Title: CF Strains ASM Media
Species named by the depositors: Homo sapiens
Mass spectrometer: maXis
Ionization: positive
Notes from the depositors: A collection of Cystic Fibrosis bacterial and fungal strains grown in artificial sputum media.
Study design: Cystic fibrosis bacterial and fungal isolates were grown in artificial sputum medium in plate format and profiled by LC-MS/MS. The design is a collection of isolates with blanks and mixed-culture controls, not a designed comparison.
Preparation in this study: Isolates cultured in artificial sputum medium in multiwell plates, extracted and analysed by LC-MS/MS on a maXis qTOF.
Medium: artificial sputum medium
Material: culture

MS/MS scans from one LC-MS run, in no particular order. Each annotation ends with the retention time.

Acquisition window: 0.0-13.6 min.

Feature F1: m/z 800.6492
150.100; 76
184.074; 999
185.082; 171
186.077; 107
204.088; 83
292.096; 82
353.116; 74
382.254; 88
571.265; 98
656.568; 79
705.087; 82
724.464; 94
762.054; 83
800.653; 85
ether phosphatidylcholine; PC O-38:2; C46H90NO7P; [M+H]+. Eluted at 7.9 min.
Assigned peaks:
184.074 = C5H15NO4P+
185.082 = C9H13O4+
800.653 = precursor

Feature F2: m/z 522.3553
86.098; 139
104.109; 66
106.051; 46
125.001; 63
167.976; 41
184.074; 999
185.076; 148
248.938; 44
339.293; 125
Ion formula C26H53NO7P+; adduct and structure open. Class: Glycerophospholipids. Confidence 0.99. Eluted at 6.8 min.
Assigned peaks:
125.001 = C2H6O4P+

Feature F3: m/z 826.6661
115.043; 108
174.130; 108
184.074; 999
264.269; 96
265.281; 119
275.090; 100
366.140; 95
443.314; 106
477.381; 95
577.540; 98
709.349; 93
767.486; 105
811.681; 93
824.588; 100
[M+H]+ of PC O-40:3, C48H92NO7P (rule-based lipid annotation). Eluted at 7.8 min.
Assigned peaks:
264.269 = C18H34N+

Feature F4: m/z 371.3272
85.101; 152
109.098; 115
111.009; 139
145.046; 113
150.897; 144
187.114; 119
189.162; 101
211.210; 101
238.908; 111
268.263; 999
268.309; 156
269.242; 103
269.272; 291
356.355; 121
Ion formula C21H43N2O3+; adduct and structure open. Confidence 0.96. Eluted at 6.1 min.
Assigned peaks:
85.101 = C6H13+
111.009 = C5H3O3+
268.263 = C17H34NO+

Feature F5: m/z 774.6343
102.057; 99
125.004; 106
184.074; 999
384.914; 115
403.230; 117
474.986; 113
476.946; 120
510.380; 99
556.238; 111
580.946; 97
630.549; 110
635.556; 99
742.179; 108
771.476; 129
[M+H]+ of PC O-36:1, C44H88NO7P (rule-based lipid annotation). Eluted at 7.2 min.
Assigned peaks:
184.074 = C5H15NO4P+

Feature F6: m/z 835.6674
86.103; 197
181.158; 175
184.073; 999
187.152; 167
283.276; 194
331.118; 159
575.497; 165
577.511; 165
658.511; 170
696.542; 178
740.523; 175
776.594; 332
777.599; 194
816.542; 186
Ion formula C47H93N2NaO6P+; adduct and structure open. Another ion of the same compound would help confirm this. Confidence 0.93. Eluted at 8.1 min.
Assigned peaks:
181.158 = C12H21O+
283.276 = C17H35N2O+
658.511 = C35H74NNaO6P+
776.594 = C44H84NNaO6P+ loss of C3H9N
